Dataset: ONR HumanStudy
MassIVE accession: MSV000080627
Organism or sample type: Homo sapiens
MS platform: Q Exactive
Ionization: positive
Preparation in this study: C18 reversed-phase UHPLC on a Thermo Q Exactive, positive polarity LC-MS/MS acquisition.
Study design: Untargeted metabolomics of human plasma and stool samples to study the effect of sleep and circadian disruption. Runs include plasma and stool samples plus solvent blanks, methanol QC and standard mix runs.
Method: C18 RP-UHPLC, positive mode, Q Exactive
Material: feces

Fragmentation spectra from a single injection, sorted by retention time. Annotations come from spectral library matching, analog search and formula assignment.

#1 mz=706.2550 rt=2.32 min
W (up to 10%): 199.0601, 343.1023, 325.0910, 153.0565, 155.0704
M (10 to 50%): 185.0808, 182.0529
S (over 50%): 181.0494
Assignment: C30H44NO18+; most likely C30H40O18 as [M+NH4]+. No structure assigned.
Assigned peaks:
  181.0494: C9H9O4+
  185.0808: C9H13O4+
  199.0601: C9H11O5+
  325.0910: C15H17O8+
  343.1023: C15H19O9+

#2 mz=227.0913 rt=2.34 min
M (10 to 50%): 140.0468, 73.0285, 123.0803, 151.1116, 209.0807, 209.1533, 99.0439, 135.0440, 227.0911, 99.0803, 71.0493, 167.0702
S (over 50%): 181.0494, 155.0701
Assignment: C11H15O5+; most likely C11H14O5 as [M+H]+. No structure assigned.
Assigned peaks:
  71.0493: C4H7O+
  73.0285: C3H5O2+
  99.0439: C5H7O2+
  99.0803: C6H11O+
  135.0440: C8H7O2+ (loss of C3H8O3)
  140.0468: C7H8O3+•
  155.0701: C8H11O3+ (loss of C3H4O2)
  167.0702: C9H11O3+ (loss of C2H4O2)
  181.0494: C9H9O4+ (loss of C2H6O)
  209.0807: C11H13O4+ (loss of H2O)
  227.0911: C11H15O5+ (precursor)
Structure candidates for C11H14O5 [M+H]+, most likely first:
  COc1cc(C(=O)CCO)cc(OC)c1O (25%)
  COc1cc(C(=O)CCO)cc(CO)c1O (3%)
  something else (72%)

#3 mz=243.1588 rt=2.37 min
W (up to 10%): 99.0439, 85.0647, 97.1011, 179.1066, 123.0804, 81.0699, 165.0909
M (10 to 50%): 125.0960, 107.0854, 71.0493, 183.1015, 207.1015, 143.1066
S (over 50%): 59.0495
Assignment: The ion is C13H23O4+.
Assigned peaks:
  59.0495: C3H7O+
  71.0493: C4H7O+
  81.0699: C6H9+
  85.0647: C5H9O+
  97.1011: C7H13+
  99.0439: C5H7O2+
  107.0854: C8H11+
  143.1066: C8H15O2+
  165.0909: C10H13O2+ (loss of C3H10O2)
  179.1066: C11H15O2+ (loss of C2H8O2)
  183.1015: C10H15O3+ (loss of C3H8O)

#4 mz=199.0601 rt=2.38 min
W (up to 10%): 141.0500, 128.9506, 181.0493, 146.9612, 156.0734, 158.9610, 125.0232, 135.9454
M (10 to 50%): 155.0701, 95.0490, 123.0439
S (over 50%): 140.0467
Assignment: Neutral formula C9H10O5 ([M+H]+); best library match Syringic acid, SMILES COc1cc(C(=O)O)cc(OC)c1O.
Assigned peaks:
  95.0490: C6H7O+
  123.0439: C7H7O2+ (loss of C2H4O3)
  125.0232: C6H5O3+ (loss of C3H6O2)
  140.0467: C7H8O3+•
  155.0701: C8H11O3+ (loss of CO2)
  181.0493: C9H9O4+ (loss of H2O)

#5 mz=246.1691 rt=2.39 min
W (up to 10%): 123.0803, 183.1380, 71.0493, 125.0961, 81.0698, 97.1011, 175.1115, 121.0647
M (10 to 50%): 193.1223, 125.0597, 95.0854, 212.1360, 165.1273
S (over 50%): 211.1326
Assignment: C12H24NO4+; most likely C12H20O4 as [M+NH4]+. No structure assigned.
Assigned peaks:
  71.0493: C4H7O+
  81.0698: C6H9+
  95.0854: C7H11+
  97.1011: C7H13+
  121.0647: C8H9O+
  125.0597: C7H9O2+
  165.1273: C11H17O+ (loss of CH7NO3)
  175.1115: C12H15O+ (loss of H9NO3)
  183.1380: C11H19O2+ (loss of CH5NO2)
  193.1223: C12H17O2+ (loss of 2 H2O + NH3)
  211.1326: C12H19O3+ (loss of H2O + NH3)

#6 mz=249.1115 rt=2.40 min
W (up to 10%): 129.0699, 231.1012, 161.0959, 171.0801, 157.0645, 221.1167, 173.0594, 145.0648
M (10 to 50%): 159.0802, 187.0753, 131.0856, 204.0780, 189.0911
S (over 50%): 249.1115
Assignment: The ion is C14H17O4+.
Assigned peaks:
  129.0699: C10H9+
  131.0856: C10H11+
  145.0648: C10H9O+
  157.0645: C11H9O+ (loss of C3H8O3)
  159.0802: C11H11O+ (loss of C3H6O3)
  161.0959: C11H13O+ (loss of C3H4O3)
  171.0801: C12H11O+ (loss of C2H6O3)
  173.0594: C11H9O2+ (loss of C3H8O2)
  187.0753: C12H11O2+ (loss of C2H6O2)
  189.0911: C12H13O2+ (loss of C2H4O2)
  204.0780: C12H12O3+•
  221.1167: C13H17O3+ (loss of CO)
  231.1012: C14H15O3+ (loss of H2O)
  249.1115: C14H17O4+ (precursor)

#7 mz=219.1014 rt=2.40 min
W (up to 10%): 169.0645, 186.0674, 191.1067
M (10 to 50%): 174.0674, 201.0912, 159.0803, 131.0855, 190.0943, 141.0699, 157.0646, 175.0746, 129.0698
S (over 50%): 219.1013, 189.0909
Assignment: The ion is C13H15O3+.
Assigned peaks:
  129.0698: C10H9+ (loss of C3H6O3)
  131.0855: C10H11+ (loss of C3H4O3)
  141.0699: C11H9+ (loss of C2H6O3)
  157.0646: C11H9O+ (loss of C2H6O2)
  159.0803: C11H11O+ (loss of C2H4O2)
  169.0645: C12H9O+ (loss of CH6O2)
  174.0674: C11H10O2+•
  175.0746: C11H11O2+ (loss of C2H4O)
  189.0909: C12H13O2+ (loss of CH2O)
  191.1067: C12H15O2+ (loss of CO)
  201.0912: C13H13O2+ (loss of H2O)
  219.1013: C13H15O3+ (precursor)

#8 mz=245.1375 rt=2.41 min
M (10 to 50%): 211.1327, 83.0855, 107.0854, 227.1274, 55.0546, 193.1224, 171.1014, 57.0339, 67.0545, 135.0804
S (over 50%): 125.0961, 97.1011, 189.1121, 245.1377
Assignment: The ion is C12H21O5+.
Assigned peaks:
  55.0546: C4H7+
  57.0339: C3H5O+
  67.0545: C5H7+
  83.0855: C6H11+
  97.1011: C7H13+
  107.0854: C8H11+
  171.1014: C9H15O3+ (loss of C3H6O2)
  189.1121: C9H17O4+ (loss of C3H4O)
  227.1274: C12H19O4+ (loss of H2O)
  245.1377: C12H21O5+ (precursor)

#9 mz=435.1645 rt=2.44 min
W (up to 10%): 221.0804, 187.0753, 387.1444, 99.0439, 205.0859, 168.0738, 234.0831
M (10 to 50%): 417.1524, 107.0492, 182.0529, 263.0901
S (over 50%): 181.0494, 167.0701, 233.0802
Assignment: C22H27O9+; most likely C22H26O9 as [M+H]+. No structure assigned.
Assigned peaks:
  99.0439: C5H7O2+
  107.0492: C7H7O+
  167.0701: C9H11O3+
  181.0494: C9H9O4+
  187.0753: C12H11O2+
  205.0859: C12H13O3+
  221.0804: C12H13O4+
  233.0802: C13H13O4+
  263.0901: C14H15O5+
  387.1444: C21H23O7+ (loss of CH4O2)
  417.1524: C22H25O8+ (loss of H2O)
Structure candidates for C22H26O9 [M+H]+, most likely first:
  Ciwujiatone, COc1cc(C(=O)C2COC(c3cc(OC)c(O)c(OC)c3)C2CO)cc(OC)c1O (49%)
  something else (51%)

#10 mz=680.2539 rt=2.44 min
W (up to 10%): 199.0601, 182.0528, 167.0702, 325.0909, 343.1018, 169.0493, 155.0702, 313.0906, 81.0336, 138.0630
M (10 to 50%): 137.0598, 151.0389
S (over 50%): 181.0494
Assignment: C32H42NO15+; most likely C32H38O15 as [M+NH4]+. No structure assigned.
Assigned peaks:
  137.0598: C8H9O2+
  151.0389: C8H7O3+
  167.0702: C9H11O3+
  169.0493: C8H9O4+
  181.0494: C9H9O4+
  199.0601: C9H11O5+
  325.0909: C15H17O8+
  343.1018: C15H19O9+

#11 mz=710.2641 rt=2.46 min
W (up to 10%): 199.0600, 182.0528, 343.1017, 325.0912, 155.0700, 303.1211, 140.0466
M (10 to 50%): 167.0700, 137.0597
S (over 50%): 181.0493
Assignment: C33H44NO16+; most likely C33H40O16 as [M+NH4]+. No structure assigned.
Assigned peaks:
  137.0597: C8H9O2+
  155.0700: C8H11O3+
  167.0700: C9H11O3+
  181.0493: C9H9O4+
  199.0600: C9H11O5+
  325.0912: C15H17O8+
  343.1017: C15H19O9+

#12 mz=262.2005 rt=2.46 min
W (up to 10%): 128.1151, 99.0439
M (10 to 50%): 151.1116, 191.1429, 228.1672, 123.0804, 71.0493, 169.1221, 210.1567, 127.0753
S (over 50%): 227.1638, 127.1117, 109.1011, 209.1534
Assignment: C13H28NO4+; most likely C13H24O4 as [M+NH4]+. No structure assigned.
Assigned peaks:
  71.0493: C4H7O+
  99.0439: C5H7O2+
  109.1011: C8H13+
  127.0753: C7H11O2+
  127.1117: C8H15O+
  151.1116: C10H15O+
  169.1221: C10H17O2+ (loss of C3H11NO2)
  191.1429: C13H19O+ (loss of H9NO3)
  209.1534: C13H21O2+ (loss of 2 H2O + NH3)
  227.1638: C13H23O3+ (loss of H2O + NH3)
Structure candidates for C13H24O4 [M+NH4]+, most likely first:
  CC(=O)CCC(O)C1(C)CCC(C(C)(C)O)O1 (11%)
  something else (89%)

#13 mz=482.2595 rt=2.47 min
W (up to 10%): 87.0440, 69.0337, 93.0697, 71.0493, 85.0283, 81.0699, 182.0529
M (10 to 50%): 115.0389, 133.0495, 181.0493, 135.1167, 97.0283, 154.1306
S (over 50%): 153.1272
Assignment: C21H40NO11+; most likely C21H36O11 as [M+NH4]+. No structure assigned.
Assigned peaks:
  69.0337: C4H5O+
  71.0493: C4H7O+
  81.0699: C6H9+
  85.0283: C4H5O2+
  87.0440: C4H7O2+
  93.0697: C7H9+
  97.0283: C5H5O2+
  115.0389: C5H7O3+
  133.0495: C5H9O4+
  135.1167: C10H15+
  153.1272: C10H17O+
  181.0493: C9H9O4+
Structure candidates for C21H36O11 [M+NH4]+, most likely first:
  C=CC1(C)CCC(C(C)(C)OC2OC(COC3OCC(O)(CO)C3O)C(O)C(O)C2O)O1 (13%)
  CC1(C)C2CCC(O)(COC3OC(COC4OCC(O)(CO)C4O)C(O)C(O)C3O)C1C2 (4%)
  CC1(C)OC2(C)CCC1CC2OC1OC(COC2OCC(O)(CO)C2O)C(O)C(O)C1O (4%)
  Linalool oxide D 3-[apiosyl-(1->6)-glucoside], C=CC1(C)CCC(OC2OC(COC3OCC(O)(CO)C3O)C(O)C(O)C2O)C(C)(C)O1 (4%)
  something else (75%)

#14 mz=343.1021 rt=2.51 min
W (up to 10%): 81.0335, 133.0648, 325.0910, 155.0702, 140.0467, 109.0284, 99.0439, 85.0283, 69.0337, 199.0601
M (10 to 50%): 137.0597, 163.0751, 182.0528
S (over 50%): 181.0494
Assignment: The ion is C15H19O9+.
Assigned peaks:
  81.0335: C5H5O+
  85.0283: C4H5O2+
  99.0439: C5H7O2+
  109.0284: C6H5O2+
  133.0648: C9H9O+
  137.0597: C8H9O2+
  155.0702: C8H11O3+
  163.0751: C10H11O2+
  181.0494: C9H9O4+
  325.0910: C15H17O8+ (loss of H2O)

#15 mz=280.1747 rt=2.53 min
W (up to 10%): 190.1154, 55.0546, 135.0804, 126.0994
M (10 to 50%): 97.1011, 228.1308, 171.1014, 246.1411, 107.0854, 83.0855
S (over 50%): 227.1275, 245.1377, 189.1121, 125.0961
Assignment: C12H26NO6+; most likely C12H22O6 as [M+NH4]+. No structure assigned.
Assigned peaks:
  55.0546: C4H7+
  83.0855: C6H11+
  97.1011: C7H13+
  107.0854: C8H11+
  171.1014: C9H15O3+
  189.1121: C9H17O4+ (loss of C3H9NO2)
  227.1275: C12H19O4+ (loss of 2 H2O + NH3)
  245.1377: C12H21O5+ (loss of H2O + NH3)

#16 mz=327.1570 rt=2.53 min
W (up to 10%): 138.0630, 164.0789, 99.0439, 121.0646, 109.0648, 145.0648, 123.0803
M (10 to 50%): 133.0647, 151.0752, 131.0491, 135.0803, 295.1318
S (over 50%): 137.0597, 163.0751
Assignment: The ion is C20H23O4+.
Assigned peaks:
  99.0439: C5H7O2+
  109.0648: C7H9O+
  121.0646: C8H9O+
  131.0491: C9H7O+
  133.0647: C9H9O+
  137.0597: C8H9O2+
  145.0648: C10H9O+
  151.0752: C9H11O2+
  163.0751: C10H11O2+
  295.1318: C19H19O3+ (loss of CH4O)

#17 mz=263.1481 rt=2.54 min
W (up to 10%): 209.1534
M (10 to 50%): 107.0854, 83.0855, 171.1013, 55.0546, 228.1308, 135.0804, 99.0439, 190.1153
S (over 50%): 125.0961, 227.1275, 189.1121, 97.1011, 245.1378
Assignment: C12H22O6, [M+H]+: MG 9:1;O2 or an isomer (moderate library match).
Assigned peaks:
  55.0546: C4H7+
  83.0855: C6H11+
  97.1011: C7H13+
  107.0854: C8H11+
  171.1013: C9H15O3+ (loss of C3H8O3)
  189.1121: C9H17O4+ (loss of C3H6O2)
  227.1275: C12H19O4+ (loss of 2 H2O)
  245.1378: C12H21O5+ (loss of H2O)

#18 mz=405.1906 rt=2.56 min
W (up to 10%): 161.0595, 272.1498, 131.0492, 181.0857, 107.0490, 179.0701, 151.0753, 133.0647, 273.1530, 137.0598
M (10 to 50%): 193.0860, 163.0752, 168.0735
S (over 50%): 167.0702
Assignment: The ion is C22H29O7+.
Assigned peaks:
  107.0490: C7H7O+
  131.0492: C9H7O+
  133.0647: C9H9O+
  151.0753: C9H11O2+
  161.0595: C10H9O2+
  163.0752: C10H11O2+
  167.0702: C9H11O3+
  179.0701: C10H11O3+
  181.0857: C10H13O3+
  193.0860: C11H13O3+

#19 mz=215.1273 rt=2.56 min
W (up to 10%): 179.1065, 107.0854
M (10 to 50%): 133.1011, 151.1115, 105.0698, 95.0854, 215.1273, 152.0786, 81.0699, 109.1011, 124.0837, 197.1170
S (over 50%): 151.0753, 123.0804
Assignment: C11H19O4+; most likely C11H18O4 as [M+H]+. No structure assigned.
Assigned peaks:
  81.0699: C6H9+
  95.0854: C7H11+
  105.0698: C8H9+
  107.0854: C8H11+
  109.1011: C8H13+
  151.0753: C9H11O2+ (loss of C2H8O2)
  151.1115: C10H15O+ (loss of CH2O2 + H2O)
  179.1065: C11H15O2+ (loss of 2 H2O)
  197.1170: C11H17O3+ (loss of H2O)
  215.1273: C11H19O4+ (precursor)

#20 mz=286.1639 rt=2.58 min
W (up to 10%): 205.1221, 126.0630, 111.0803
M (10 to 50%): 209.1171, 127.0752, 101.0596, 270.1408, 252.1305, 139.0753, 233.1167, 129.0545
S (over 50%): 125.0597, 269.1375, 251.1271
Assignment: C14H24NO5+; most likely C14H20O5 as [M+NH4]+. No structure assigned.
Assigned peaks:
  101.0596: C5H9O2+
  111.0803: C7H11O+
  125.0597: C7H9O2+
  127.0752: C7H11O2+
  129.0545: C6H9O3+
  139.0753: C8H11O2+
  205.1221: C13H17O2+ (loss of CH7NO3)
  209.1171: C12H17O3+ (loss of C2H7NO2)
  233.1167: C14H17O3+ (loss of 2 H2O + NH3)
  251.1271: C14H19O4+ (loss of H2O + NH3)
  269.1375: C14H21O5+ (loss of NH3)
Structure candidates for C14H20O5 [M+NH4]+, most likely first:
  CC1(C2CCC(C3(C)CCC(=O)O3)O2)CCC(=O)O1 (47%)
  something else (53%)

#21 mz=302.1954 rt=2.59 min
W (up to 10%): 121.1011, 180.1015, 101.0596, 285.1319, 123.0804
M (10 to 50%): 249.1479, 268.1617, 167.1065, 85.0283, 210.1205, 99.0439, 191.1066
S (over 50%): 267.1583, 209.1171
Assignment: C15H28NO5+; most likely C15H24O5 as [M+NH4]+. No structure assigned.
Assigned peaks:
  85.0283: C4H5O2+
  99.0439: C5H7O2+
  101.0596: C5H9O2+
  167.1065: C10H15O2+
  191.1066: C12H15O2+
  209.1171: C12H17O3+ (loss of C3H11NO2)
  249.1479: C15H21O3+ (loss of 2 H2O + NH3)
  267.1583: C15H23O4+ (loss of H2O + NH3)

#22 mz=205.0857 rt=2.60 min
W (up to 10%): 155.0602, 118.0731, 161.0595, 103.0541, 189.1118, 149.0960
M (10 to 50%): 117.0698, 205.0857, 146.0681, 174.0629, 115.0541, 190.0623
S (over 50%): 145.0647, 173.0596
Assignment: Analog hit: Sinapyl alcohol | COc1cc(C=CCO)cc(OC)c1O | [M+H-H2O]+ | delta +12.0000 | +C. That gives C12H13O3+. The link is tentative.
Assigned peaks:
  103.0541: C8H7+
  115.0541: C9H7+ (loss of C3H6O3)
  117.0698: C9H9+ (loss of C3H4O3)
  145.0647: C10H9O+ (loss of C2H4O2)
  161.0595: C10H9O2+ (loss of C2H4O)
  173.0596: C11H9O2+ (loss of CH4O)
  190.0623: C11H10O3+•
  205.0857: C12H13O3+ (precursor)

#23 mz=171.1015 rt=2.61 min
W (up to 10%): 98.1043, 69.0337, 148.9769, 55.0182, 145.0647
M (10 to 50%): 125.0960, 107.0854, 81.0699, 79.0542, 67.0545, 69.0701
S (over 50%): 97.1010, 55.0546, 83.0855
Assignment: The ion is C9H15O3+.
Assigned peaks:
  55.0182: C3H3O+
  55.0546: C4H7+
  67.0545: C5H7+
  69.0337: C4H5O+
  69.0701: C5H9+
  79.0542: C6H7+ (loss of C3H8O3)
  81.0699: C6H9+ (loss of C3H6O3)
  83.0855: C6H11+ (loss of C3H4O3)
  97.1010: C7H13+ (loss of C2H2O3)
  107.0854: C8H11+ (loss of CH2O2 + H2O)

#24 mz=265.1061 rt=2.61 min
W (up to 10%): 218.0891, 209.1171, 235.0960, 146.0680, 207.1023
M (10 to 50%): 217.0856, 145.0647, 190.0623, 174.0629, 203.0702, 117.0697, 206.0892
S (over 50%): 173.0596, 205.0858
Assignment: The ion is C14H17O5+.
Assigned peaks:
  117.0697: C9H9+
  145.0647: C10H9O+
  173.0596: C11H9O2+ (loss of C3H8O3)
  190.0623: C11H10O3+•
  203.0702: C12H11O3+ (loss of C2H6O2)
  205.0858: C12H13O3+ (loss of C2H4O2)
  207.1023: C12H15O3+ (loss of C2H2O2)
  209.1171: C12H17O3+ (loss of C2O2)
  217.0856: C13H13O3+ (loss of CH4O2)
  235.0960: C13H15O4+ (loss of CH2O)
Structure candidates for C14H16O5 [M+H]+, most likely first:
  COC(=O)C=CC=Cc1cc(OC)c(O)c(OC)c1 (14%)
  something else (86%)

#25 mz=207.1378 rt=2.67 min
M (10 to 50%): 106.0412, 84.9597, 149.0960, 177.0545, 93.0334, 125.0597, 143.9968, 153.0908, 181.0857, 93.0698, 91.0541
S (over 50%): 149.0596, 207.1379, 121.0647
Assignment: The ion is C13H19O2+.
Assigned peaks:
  91.0541: C7H7+
  93.0334: C6H5O+
  93.0698: C7H9+
  106.0412: C7H6O+•
  121.0647: C8H9O+ (loss of C5H10O)
  125.0597: C7H9O2+ (loss of C6H10)
  149.0596: C9H9O2+ (loss of C4H10)
  207.1379: C13H19O2+ (precursor)

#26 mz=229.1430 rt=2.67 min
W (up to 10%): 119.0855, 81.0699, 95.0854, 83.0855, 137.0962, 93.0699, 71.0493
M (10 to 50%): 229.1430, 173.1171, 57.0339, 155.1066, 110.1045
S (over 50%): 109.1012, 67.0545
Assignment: C12H21O4+; most likely C12H20O4 as [M+H]+. No structure assigned.
Assigned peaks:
  57.0339: C3H5O+
  67.0545: C5H7+
  71.0493: C4H7O+
  81.0699: C6H9+
  83.0855: C6H11+
  93.0699: C7H9+
  95.0854: C7H11+
  109.1012: C8H13+
  119.0855: C9H11+
  137.0962: C9H13O+ (loss of C3H8O3)
  155.1066: C9H15O2+ (loss of C3H6O2)
  173.1171: C9H17O3+ (loss of C3H4O)
  229.1430: C12H21O4+ (precursor)

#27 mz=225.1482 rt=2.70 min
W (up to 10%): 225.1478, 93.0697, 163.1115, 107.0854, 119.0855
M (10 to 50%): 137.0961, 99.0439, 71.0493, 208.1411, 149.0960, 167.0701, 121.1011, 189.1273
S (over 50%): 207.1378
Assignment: C13H21O3+; most likely C13H20O3 as [M+H]+. No structure assigned.
Assigned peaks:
  71.0493: C4H7O+
  93.0697: C7H9+
  99.0439: C5H7O2+
  107.0854: C8H11+
  119.0855: C9H11+
  137.0961: C9H13O+ (loss of C4H8O2)
  163.1115: C11H15O+ (loss of C2H6O2)
  167.0701: C9H11O3+ (loss of C4H10)
  189.1273: C13H17O+ (loss of 2 H2O)
  207.1378: C13H19O2+ (loss of H2O)
  225.1478: C13H21O3+ (precursor)

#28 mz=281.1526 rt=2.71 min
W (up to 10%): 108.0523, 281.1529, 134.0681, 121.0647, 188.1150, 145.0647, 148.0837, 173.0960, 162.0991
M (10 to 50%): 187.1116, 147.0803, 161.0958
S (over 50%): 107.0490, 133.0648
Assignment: The ion is C19H21O2+.
Assigned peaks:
  107.0490: C7H7O+
  121.0647: C8H9O+
  133.0648: C9H9O+
  145.0647: C10H9O+
  147.0803: C10H11O+
  161.0958: C11H13O+
  187.1116: C13H15O+ (loss of C6H6O)
  281.1529: C19H21O2+ (precursor)

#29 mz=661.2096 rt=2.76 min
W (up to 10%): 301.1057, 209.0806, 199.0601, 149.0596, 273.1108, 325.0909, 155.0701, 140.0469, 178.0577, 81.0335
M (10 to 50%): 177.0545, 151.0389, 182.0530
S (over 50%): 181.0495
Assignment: The ion is C32H37O15+.
Assigned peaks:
  149.0596: C9H9O2+
  151.0389: C8H7O3+
  155.0701: C8H11O3+
  177.0545: C10H9O3+
  181.0495: C9H9O4+
  199.0601: C9H11O5+
  209.0806: C11H13O4+
  273.1108: C16H17O4+
  301.1057: C17H17O5+
  325.0909: C15H17O8+

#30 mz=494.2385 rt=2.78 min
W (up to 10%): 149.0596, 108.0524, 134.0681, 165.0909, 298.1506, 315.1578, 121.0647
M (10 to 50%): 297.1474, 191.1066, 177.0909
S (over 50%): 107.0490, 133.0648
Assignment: [M+NH4]+, C25H32O9, O=C(CCc1ccc(O)cc1)CC(CCc1ccc(O)cc1)OC1OC(CO)C(O)C(O)C1O, 1,7-bis(4-hydroxyphenyl)-5-[(2R,3R,4S,5S,6R)-3,4,5-trihydroxy-6-(hydroxymethyl)oxan-2-yl]oxyheptan-3-one [level 2] Isomers are not excluded.
Assigned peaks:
  107.0490: C7H7O+
  121.0647: C8H9O+
  133.0648: C9H9O+
  149.0596: C9H9O2+
  165.0909: C10H13O2+
  177.0909: C11H13O2+
  191.1066: C12H15O2+
  297.1474: C19H21O3+
  315.1578: C19H23O4+
